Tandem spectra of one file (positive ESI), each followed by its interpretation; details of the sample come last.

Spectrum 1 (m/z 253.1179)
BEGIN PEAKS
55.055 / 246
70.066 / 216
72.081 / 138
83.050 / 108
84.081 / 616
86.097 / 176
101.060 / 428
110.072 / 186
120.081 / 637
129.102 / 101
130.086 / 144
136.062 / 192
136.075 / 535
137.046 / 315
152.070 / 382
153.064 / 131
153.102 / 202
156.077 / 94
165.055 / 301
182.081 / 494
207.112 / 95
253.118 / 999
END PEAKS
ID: C12H17N2O4+; most likely C12H16N2O4 as [M+H]+. No structure assigned. Observed at 27 s.
Peaks:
253.118 C12H17N2O4+ (precursor)
182.081 C9H12NO3+ (C3H5NO lost)
165.055 C9H9O3+ (C3H8N2O lost)
153.102 C8H13N2O+
152.070 C8H10NO2+
136.075 C8H10NO+
136.062 C4H10NO4+
130.086 C6H12NO2+
129.102 C6H13N2O+
120.081 C8H10N+
101.060 C5H9O2+
86.097 C5H12N+
84.081 C5H10N+
83.050 C5H7O+
72.081 C4H10N+
70.066 C4H8N+
55.055 C4H7+
Candidates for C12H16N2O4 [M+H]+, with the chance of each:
CC(N)C(=O)NC(Cc1ccc(O)cc1)C(=O)O, p=0.30
H-Beta-Ala-Tyr-OH, NCCC(=O)NC(Cc1ccc(O)cc1)C(=O)O, p=0.09
CNCC(=O)NC(Cc1ccc(O)cc1)C(=O)O, p=0.06
not listed, p=0.55

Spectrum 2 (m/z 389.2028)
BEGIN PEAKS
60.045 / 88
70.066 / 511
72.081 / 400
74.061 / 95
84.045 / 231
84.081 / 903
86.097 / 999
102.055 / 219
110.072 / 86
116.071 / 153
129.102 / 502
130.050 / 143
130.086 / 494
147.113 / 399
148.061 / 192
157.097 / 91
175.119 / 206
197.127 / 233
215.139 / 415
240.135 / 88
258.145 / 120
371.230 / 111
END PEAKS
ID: C16H29N4O7+; most likely C16H28N4O7 as [M+H]+. No structure assigned. Observed at 33 s.
Peaks:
258.145 C11H20N3O4+
240.135 C11H18N3O3+
215.139 C10H19N2O3+
175.119 C6H15N4O2+
157.097 C7H13N2O2+
148.061 C5H10NO4+
147.113 C6H15N2O2+
130.086 C6H12NO2+
130.050 C5H8NO3+
129.102 C6H13N2O+
116.071 C5H10NO2+
110.072 C5H8N3+
102.055 C4H8NO2+
86.097 C5H12N+
84.081 C5H10N+
84.045 C4H6NO+
74.061 C3H8NO+
72.081 C4H10N+
70.066 C4H8N+
60.045 C2H6NO+

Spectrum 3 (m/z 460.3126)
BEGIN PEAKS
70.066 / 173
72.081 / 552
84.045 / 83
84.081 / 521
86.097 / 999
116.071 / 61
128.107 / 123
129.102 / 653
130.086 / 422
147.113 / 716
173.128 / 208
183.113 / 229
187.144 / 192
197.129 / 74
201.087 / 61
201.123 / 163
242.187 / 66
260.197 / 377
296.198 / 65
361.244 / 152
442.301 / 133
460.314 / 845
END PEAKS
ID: C21H42N5O6+; most likely C21H41N5O6 as [M+H]+. No structure assigned. Likely class: Polypeptides. Observed at 34 s.
Peaks:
460.314 C21H42N5O6+ (precursor)
442.301 C21H40N5O5+ (H2O lost)
361.244 C16H33N4O5+ (C5H9NO lost)
296.198 C15H26N3O3+
260.197 C12H26N3O3+
242.187 C12H24N3O2+
201.123 C9H17N2O3+
201.087 C8H13N2O4+
197.129 C10H17N2O2+
187.144 C9H19N2O2+
183.113 C9H15N2O2+
173.128 C8H17N2O2+
147.113 C6H15N2O2+
130.086 C6H12NO2+
129.102 C6H13N2O+
128.107 C7H14NO+
116.071 C5H10NO2+
86.097 C5H12N+
84.081 C5H10N+
84.045 C4H6NO+
72.081 C4H10N+
70.066 C4H8N+

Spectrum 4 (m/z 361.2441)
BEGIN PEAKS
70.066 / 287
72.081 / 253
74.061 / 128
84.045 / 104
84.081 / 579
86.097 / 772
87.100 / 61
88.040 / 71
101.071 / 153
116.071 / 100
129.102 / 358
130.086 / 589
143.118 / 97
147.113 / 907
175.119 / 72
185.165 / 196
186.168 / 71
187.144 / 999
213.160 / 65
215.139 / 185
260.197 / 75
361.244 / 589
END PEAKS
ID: The ion is C16H33N4O5+. Likely class: Polypeptides. Co-elutes with scan 3, which gives this ion as a fragment: possibly formed in the source. Observed at 34 s.
Peaks:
361.244 C16H33N4O5+ (precursor)
260.197 C12H26N3O3+
215.139 C10H19N2O3+
213.160 C11H21N2O2+
187.144 C9H19N2O2+
185.165 C10H21N2O+
175.119 C6H15N4O2+
147.113 C6H15N2O2+
143.118 C7H15N2O+
130.086 C6H12NO2+
129.102 C6H13N2O+
116.071 C5H10NO2+
101.071 C4H9N2O+
88.040 C3H6NO2+
86.097 C5H12N+
84.081 C5H10N+
84.045 C4H6NO+
74.061 C3H8NO+
72.081 C4H10N+
70.066 C4H8N+

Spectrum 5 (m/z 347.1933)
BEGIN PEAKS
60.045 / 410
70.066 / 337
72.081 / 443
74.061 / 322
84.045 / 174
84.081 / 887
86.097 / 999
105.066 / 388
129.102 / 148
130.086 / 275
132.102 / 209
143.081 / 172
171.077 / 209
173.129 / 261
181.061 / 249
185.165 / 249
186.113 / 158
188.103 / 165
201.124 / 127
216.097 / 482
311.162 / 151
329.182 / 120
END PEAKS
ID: C14H27N4O6+; most likely C14H26N4O6 as [M+H]+. No structure assigned. Observed at 38 s.
Peaks:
329.182 C14H25N4O5+ (H2O lost)
216.097 C8H14N3O4+
201.124 C9H17N2O3+
188.103 C7H14N3O3+
186.113 C9H16NO3+
185.165 C10H21N2O+
181.061 C8H9N2O3+
173.129 C8H17N2O2+
171.077 C7H11N2O3+
143.081 C6H11N2O2+
132.102 C6H14NO2+
130.086 C6H12NO2+
129.102 C6H13N2O+
105.066 C3H9N2O2+
86.097 C5H12N+
84.081 C5H10N+
84.045 C4H6NO+
74.061 C3H8NO+
72.081 C4H10N+
70.066 C4H8N+
60.045 C2H6NO+
Candidates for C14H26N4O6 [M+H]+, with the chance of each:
Asn-Thr-Leu, CC(C)CC(NC(=O)C(NC(=O)C(N)CC(N)=O)C(C)O)C(=O)O, p=0.12
Asn-Thr-Ile, CCC(C)C(NC(=O)C(NC(=O)C(N)CC(N)=O)C(C)O)C(=O)O, p=0.06
not listed, p=0.82

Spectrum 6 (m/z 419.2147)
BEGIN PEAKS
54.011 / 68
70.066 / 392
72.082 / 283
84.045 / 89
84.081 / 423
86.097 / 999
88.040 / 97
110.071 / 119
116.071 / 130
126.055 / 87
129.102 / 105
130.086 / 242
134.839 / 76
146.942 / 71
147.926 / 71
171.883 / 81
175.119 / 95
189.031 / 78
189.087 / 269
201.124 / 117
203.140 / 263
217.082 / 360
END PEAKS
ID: C17H31N4O8+; most likely C17H30N4O8 as [M+H]+. No structure assigned. Observed at 40 s.
Peaks:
217.082 C8H13N2O5+
203.140 C9H19N2O3+
201.124 C9H17N2O3+
189.087 C7H13N2O4+
175.119 C6H15N4O2+
130.086 C6H12NO2+
129.102 C6H13N2O+
126.055 C6H8NO2+
116.071 C5H10NO2+
110.071 C5H8N3+
88.040 C3H6NO2+
86.097 C5H12N+
84.081 C5H10N+
84.045 C4H6NO+
72.082 C4H10N+
70.066 C4H8N+

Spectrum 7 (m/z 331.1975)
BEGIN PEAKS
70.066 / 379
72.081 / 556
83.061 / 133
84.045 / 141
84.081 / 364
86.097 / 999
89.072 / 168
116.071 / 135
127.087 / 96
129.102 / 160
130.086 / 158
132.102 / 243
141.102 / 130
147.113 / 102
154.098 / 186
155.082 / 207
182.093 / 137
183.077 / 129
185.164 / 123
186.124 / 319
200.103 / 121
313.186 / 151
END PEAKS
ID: C14H27N4O5+; most likely C14H26N4O5 as [M+H]+. No structure assigned. Observed at 45 s.
Peaks:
313.186 C14H25N4O4+ (H2O lost)
200.103 C8H14N3O3+
186.124 C8H16N3O2+
185.164 C10H21N2O+
183.077 C8H11N2O3+
182.093 C8H12N3O2+
155.082 C7H11N2O2+
154.098 C7H12N3O+
147.113 C6H15N2O2+
141.102 C7H13N2O+
132.102 C6H14NO2+
130.086 C6H12NO2+
129.102 C6H13N2O+
127.087 C6H11N2O+
116.071 C5H10NO2+
89.072 C3H9N2O+
86.097 C5H12N+
84.081 C5H10N+
84.045 C4H6NO+
83.061 C4H7N2+
72.081 C4H10N+
70.066 C4H8N+

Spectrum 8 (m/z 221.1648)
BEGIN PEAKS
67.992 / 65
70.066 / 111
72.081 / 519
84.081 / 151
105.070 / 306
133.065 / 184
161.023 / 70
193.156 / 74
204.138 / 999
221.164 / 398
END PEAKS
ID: C13H21N2O+; most likely C13H20N2O as [M+H]+. No structure assigned. Observed at 116 s.
Peaks:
221.164 C13H21N2O+ (precursor)
204.138 C13H18NO+ (NH3 lost)
133.065 C9H9O+ (C4H12N2 lost)
105.070 C8H9+
84.081 C5H10N+
72.081 C4H10N+
70.066 C4H8N+

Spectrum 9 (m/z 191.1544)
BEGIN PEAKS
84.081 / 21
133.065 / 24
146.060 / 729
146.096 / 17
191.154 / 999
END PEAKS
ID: Not annotated. Observed at 119 s.

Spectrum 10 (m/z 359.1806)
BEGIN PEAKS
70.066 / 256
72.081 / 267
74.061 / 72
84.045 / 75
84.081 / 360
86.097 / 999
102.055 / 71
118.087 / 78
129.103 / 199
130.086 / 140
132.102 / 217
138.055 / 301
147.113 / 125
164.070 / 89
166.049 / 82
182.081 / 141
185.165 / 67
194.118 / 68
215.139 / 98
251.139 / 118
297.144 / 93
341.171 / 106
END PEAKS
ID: Ion formula probably C16H27N2O7+. Another ion of the same compound would help confirm this. Observed at 130 s.
Peaks:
341.171 C16H25N2O6+ (H2O lost)
297.144 C14H21N2O5+ (C2H6O2 lost)
251.139 C13H19N2O3+
215.139 C10H19N2O3+
194.118 C11H16NO2+
185.165 C10H21N2O+
182.081 C9H12NO3+
166.049 C8H8NO3+
164.070 C9H10NO2+
147.113 C6H15N2O2+
138.055 C7H8NO2+
132.102 C6H14NO2+
130.086 C6H12NO2+
129.103 C6H13N2O+
118.087 C5H12NO2+
102.055 C4H8NO2+
86.097 C5H12N+
84.081 C5H10N+
84.045 C4H6NO+
74.061 C3H8NO+
72.081 C4H10N+
70.066 C4H8N+

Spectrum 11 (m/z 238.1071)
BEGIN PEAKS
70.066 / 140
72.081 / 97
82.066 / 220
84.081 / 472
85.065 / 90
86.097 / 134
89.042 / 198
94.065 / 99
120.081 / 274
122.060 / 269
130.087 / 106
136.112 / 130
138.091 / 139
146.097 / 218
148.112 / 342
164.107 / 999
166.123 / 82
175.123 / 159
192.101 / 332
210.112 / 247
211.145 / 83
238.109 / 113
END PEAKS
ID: C12H16NO4+; most likely C12H15NO4 as [M+H]+. No structure assigned. Observed at 141 s.
Peaks:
238.109 C12H16NO4+ (precursor)
210.112 C11H16NO3+ (CO lost)
192.101 C11H14NO2+ (CH2O2 lost)
166.123 C10H16NO+ (C2O3 lost)
164.107 C10H14NO+ (C2H2O3 lost)
148.112 C10H14N+ (C2H2O4 lost)
146.097 C10H12N+ (C2H4O4 lost)
138.091 C8H12NO+
136.112 C9H14N+
130.087 C6H12NO2+
122.060 C7H8NO+
120.081 C8H10N+
94.065 C6H8N+
86.097 C5H12N+
85.065 C5H9O+
84.081 C5H10N+
82.066 C5H8N+
72.081 C4H10N+
70.066 C4H8N+

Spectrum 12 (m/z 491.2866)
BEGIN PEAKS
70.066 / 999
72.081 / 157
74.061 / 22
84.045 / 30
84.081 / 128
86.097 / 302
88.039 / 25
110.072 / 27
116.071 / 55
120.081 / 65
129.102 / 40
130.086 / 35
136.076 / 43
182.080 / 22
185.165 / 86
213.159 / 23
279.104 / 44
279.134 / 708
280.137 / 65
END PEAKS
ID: C25H39N4O6+; most likely C25H38N4O6 as [M+H]+. No structure assigned. Observed at 159 s.
Peaks:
279.134 C14H19N2O4+
185.165 C10H21N2O+
136.076 C8H10NO+
120.081 C8H10N+
116.071 C5H10NO2+
86.097 C5H12N+
84.081 C5H10N+
72.081 C4H10N+
70.066 C4H8N+
Candidates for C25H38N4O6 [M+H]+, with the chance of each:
CCC(C)C(N)C(=O)NC(C(=O)N1CCCC1C(=O)NC(Cc1ccc(O)cc1)C(=O)O)C(C)C (in silico), p=0.08
CCC(C)C(NC(=O)C(N)C(C)C)C(=O)N1CCCC1C(=O)NC(Cc1ccc(O)cc1)C(=O)O (in silico), p=0.03
not listed, p=0.89

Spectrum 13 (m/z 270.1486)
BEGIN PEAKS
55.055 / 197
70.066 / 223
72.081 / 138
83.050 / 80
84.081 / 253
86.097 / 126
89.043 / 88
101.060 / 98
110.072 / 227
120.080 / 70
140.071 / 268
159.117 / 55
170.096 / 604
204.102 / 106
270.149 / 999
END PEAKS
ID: Ion formula probably C17H20NO2+. Another ion of the same compound would help confirm this. Observed at 169 s.
Peaks:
270.149 C17H20NO2+ (precursor)
204.102 C12H14NO2+ (C5H6 lost)
170.096 C12H12N+
159.117 C12H15+
140.071 C7H10NO2+
120.080 C8H10N+
101.060 C5H9O2+
86.097 C5H12N+
84.081 C5H10N+
83.050 C5H7O+
72.081 C4H10N+
70.066 C4H8N+
55.055 C4H7+

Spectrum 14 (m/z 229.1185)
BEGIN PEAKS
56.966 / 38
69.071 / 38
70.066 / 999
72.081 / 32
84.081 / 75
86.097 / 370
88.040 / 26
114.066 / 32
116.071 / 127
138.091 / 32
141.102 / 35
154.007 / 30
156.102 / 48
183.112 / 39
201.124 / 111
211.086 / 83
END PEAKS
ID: Level 3: related to the [M+H]+ ion of H-Pro-Val-OH, CC(C)C(NC(=O)C1CCCN1)C(=O)O, with +O -H2 (+13.9793 Da). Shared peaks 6, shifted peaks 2. Likely C10H16N2O4, observed as [M+H]+. The formula is firmer than the structure. Observed at 171 s.
Peaks:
201.124 C9H17N2O3+ (CO lost)
183.112 C9H15N2O2+ (CH2O2 lost)
116.071 C5H10NO2+
88.040 C3H6NO2+
86.097 C5H12N+
84.081 C5H10N+
72.081 C4H10N+
70.066 C4H8N+
69.071 C5H9+

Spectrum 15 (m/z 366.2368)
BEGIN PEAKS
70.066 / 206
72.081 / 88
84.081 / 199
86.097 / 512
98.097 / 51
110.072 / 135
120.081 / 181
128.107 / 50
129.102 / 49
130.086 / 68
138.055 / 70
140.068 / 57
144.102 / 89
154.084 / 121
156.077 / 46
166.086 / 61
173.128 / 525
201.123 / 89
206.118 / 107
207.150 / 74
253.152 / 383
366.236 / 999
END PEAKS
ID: C17H33N3NaO4+; most likely C17H33N3O4 as [M+Na]+. No structure assigned. Observed at 173 s.
Peaks:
366.236 C17H33N3NaO4+ (precursor)
253.152 C11H22N2NaO3+
207.150 C12H19N2O+
201.123 C9H17N2O3+
173.128 C8H17N2O2+
166.086 C9H12NO2+
156.077 C6H10N3O2+
154.084 C6H13NNaO2+
144.102 C7H14NO2+
140.068 C5H11NNaO2+
138.055 C7H8NO2+
130.086 C6H12NO2+
129.102 C6H13N2O+
128.107 C7H14NO+
120.081 C8H10N+
110.072 C5H8N3+
98.097 C6H12N+
86.097 C5H12N+
84.081 C5H10N+
72.081 C4H10N+
70.066 C4H8N+

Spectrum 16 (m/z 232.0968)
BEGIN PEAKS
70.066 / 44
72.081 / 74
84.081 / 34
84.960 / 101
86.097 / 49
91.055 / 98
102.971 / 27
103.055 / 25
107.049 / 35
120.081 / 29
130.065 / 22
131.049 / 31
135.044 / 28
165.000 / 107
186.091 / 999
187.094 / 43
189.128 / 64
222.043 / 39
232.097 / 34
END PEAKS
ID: The ion is C13H14NO3+. Observed at 177 s.
Peaks:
232.097 C13H14NO3+ (precursor)
186.091 C12H12NO+ (CH2O2 lost)
91.055 C7H7+
70.066 C4H8N+
Candidates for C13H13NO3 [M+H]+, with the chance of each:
O=C(O)C(Cc1ccccc1)N1CC=CC1=O (in silico), p=0.14
2-(furan-2-ylamino)-3-phenylpropanoic acid, O=C(O)C(Cc1ccccc1)Nc1ccco1, p=0.10
not listed, p=0.76

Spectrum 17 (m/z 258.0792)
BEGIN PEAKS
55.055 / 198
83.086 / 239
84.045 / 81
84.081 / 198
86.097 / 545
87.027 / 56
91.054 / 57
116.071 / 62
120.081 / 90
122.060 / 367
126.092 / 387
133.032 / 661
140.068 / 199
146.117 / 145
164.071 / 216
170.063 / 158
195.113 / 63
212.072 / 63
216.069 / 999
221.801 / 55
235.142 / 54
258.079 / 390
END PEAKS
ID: C11H16NO4S+ fits the precursor and fragments; [M+H]+ of C11H15NO4S. Structure not assigned. Observed at 187 s.
Peaks:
258.079 C11H16NO4S+ (precursor)
216.069 C9H14NO3S+ (C2H2O lost)
170.063 C8H12NOS+ (C3H4O3 lost)
164.071 C9H10NO2+ (C2H6O2S lost)
133.032 C5H9O2S+
126.092 C7H12NO+
122.060 C7H8NO+
120.081 C8H10N+
116.071 C5H10NO2+
91.054 C7H7+
87.027 C4H7S+
86.097 C5H12N+
84.081 C5H10N+
84.045 C4H6NO+
83.086 C6H11+
55.055 C4H7+

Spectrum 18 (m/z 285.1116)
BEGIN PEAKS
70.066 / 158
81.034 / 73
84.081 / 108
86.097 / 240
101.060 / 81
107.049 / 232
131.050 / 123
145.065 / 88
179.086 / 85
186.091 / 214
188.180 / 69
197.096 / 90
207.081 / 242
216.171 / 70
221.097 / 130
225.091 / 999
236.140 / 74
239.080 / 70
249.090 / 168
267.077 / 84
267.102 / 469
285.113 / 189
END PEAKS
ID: The ion is best explained as C17H17O4+. Observed at 196 s.
Peaks:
285.113 C17H17O4+ (precursor)
267.102 C17H15O3+ (H2O lost)
249.090 C17H13O2+ (2 H2O lost)
225.091 C15H13O2+ (C2H4O2 lost)
221.097 C16H13O+ (CH2O2 + H2O lost)
207.081 C15H11O+ (C2H6O3 lost)
197.096 C14H13O+ (C3H4O3 lost)
179.086 C14H11+
145.065 C10H9O+
131.050 C9H7O+
107.049 C7H7O+
101.060 C5H9O2+
81.034 C5H5O+

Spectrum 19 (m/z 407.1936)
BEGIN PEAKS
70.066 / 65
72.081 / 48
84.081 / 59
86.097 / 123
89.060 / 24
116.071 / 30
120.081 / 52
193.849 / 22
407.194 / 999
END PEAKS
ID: C22H28N2NaO4+; most likely C22H28N2O4 as [M+Na]+. No structure assigned. Another ion of the same compound would help confirm this. Observed at 204 s.
Peaks:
407.194 C22H28N2NaO4+ (precursor)
120.081 C8H10N+
116.071 C5H10NO2+
86.097 C5H12N+
84.081 C5H10N+
72.081 C4H10N+
70.066 C4H8N+

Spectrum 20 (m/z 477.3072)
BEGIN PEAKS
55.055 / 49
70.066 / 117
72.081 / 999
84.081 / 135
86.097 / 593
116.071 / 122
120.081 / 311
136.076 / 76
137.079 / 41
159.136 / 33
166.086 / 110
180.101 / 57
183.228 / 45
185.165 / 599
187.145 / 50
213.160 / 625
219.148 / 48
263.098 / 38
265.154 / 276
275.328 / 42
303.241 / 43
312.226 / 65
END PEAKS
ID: C25H41N4O5+; most likely C25H40N4O5 as [M+H]+. No structure assigned. Likely class: Polypeptides. Observed at 207 s.
Peaks:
265.154 C14H21N2O3+
213.160 C11H21N2O2+
187.145 C9H19N2O2+
185.165 C10H21N2O+
180.101 C10H14NO2+
166.086 C9H12NO2+
136.076 C8H10NO+
120.081 C8H10N+
116.071 C5H10NO2+
86.097 C5H12N+
84.081 C5H10N+
72.081 C4H10N+
70.066 C4H8N+
55.055 C4H7+
Candidates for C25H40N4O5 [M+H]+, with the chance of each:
CCC(C)C(N)C(=O)NC(C(=O)NC(C(=O)NC(Cc1ccccc1)C(=O)O)C(C)C)C(C)C (in silico), p=0.19
CC(C)CC(N)C(=O)NC(C(=O)NC(C(=O)NC(Cc1ccccc1)C(=O)O)C(C)C)C(C)C (in silico), p=0.03
not listed, p=0.78

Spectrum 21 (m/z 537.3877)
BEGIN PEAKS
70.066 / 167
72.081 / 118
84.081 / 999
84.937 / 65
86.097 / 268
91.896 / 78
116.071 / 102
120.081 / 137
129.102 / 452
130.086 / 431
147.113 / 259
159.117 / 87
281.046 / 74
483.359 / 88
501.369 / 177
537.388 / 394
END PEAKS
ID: C30H53N2O6+; most likely C30H52N2O6 as [M+H]+. No structure assigned. Observed at 217 s.
Peaks:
537.388 C30H53N2O6+ (precursor)
501.369 C30H49N2O4+ (2 H2O lost)
483.359 C30H47N2O3+ (3 H2O lost)
159.117 C12H15+
147.113 C6H15N2O2+
130.086 C6H12NO2+
129.102 C6H13N2O+
120.081 C8H10N+
116.071 C5H10NO2+
86.097 C5H12N+
84.081 C5H10N+
72.081 C4H10N+
70.066 C4H8N+

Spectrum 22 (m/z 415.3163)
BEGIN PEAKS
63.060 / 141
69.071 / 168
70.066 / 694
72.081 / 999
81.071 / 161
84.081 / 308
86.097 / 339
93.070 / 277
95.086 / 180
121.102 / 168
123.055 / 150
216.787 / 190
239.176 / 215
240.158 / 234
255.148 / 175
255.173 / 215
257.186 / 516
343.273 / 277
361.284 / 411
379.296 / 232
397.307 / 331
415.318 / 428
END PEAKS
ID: C22H43N2O5+; most likely C22H42N2O5 as [M+H]+. No structure assigned. Observed at 227 s.
Peaks:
415.318 C22H43N2O5+ (precursor)
397.307 C22H41N2O4+ (H2O lost)
379.296 C22H39N2O3+ (2 H2O lost)
361.284 C22H37N2O2+ (3 H2O lost)
257.186 C13H25N2O3+
239.176 C13H23N2O2+
123.055 C6H7N2O+
121.102 C9H13+
95.086 C7H11+
93.070 C7H9+
86.097 C5H12N+
84.081 C5H10N+
81.071 C6H9+
72.081 C4H10N+
70.066 C4H8N+
69.071 C5H9+

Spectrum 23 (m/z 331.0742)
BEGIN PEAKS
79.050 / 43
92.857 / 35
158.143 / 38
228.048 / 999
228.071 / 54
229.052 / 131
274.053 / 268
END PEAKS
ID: Ion formula probably C16H15N2O4S+. Likely class: Carboxylic acids and derivatives. Observed at 261 s.
Peaks:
274.053 C14H12NO3S+ (C2H3NO lost)
228.048 C13H10NOS+
Candidates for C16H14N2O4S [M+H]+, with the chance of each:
CC(C(=O)NCC(=O)O)c1ccc2oc(-c3cccs3)nc2c1 (in silico), p=0.12
not listed, p=0.88

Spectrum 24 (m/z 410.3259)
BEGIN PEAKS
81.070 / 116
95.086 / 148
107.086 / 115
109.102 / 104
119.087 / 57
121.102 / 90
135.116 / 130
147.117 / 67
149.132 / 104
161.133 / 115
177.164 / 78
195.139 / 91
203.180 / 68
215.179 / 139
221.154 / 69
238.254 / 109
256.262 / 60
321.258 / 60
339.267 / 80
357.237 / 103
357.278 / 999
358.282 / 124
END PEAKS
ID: The ion is C24H44NO4+. Likely class: Steroids and steroid derivatives. Observed at 344 s.
Peaks:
357.278 C24H37O2+ (2 H2O + NH3 lost)
321.258 C24H33+ (H11NO4 lost)
238.254 C16H32N+
221.154 C14H21O2+
215.179 C16H23+
203.180 C15H23+
195.139 C12H19O2+
177.164 C13H21+
161.133 C12H17+
149.132 C11H17+
147.117 C11H15+
135.116 C10H15+
121.102 C9H13+
119.087 C9H11+
109.102 C8H13+
107.086 C8H11+
95.086 C7H11+
81.070 C6H9+

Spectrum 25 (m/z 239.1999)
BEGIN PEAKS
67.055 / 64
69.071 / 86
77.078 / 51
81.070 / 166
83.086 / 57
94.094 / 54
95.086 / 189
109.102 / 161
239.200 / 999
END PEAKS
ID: The ion is C15H27O2+. Observed at 350 s.
Peaks:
239.200 C15H27O2+ (precursor)
109.102 C8H13+
95.086 C7H11+
83.086 C6H11+
81.070 C6H9+
69.071 C5H9+
67.055 C5H7+
Candidates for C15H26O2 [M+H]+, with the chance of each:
4E,7Z-Tridecadienyl acetate, CCCCCC=CCC=CCCCOC(C)=O, p=0.12
not listed, p=0.88

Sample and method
Organism: Rattus norvegicus
Instrument: Q Exactive
Study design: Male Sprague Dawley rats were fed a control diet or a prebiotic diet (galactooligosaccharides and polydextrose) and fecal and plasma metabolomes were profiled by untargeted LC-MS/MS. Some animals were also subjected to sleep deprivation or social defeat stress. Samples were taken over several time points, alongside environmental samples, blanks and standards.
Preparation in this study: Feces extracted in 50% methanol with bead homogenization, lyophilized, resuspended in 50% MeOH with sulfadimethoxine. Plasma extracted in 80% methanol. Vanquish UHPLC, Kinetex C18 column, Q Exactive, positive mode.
Sample metadata: time: time point 1; material: feces; strain: Sprague Dawley; latitude and longitude as deposited: 42.06 N, 87.67 W; method: C18 reverse phase, positive mode, Q Exactive; extract: methanol-water methanol-water (1:1); treatment: prebiotic diet (GOS and polydextrose)
Dataset: ONR Primary - Stool and Plasma
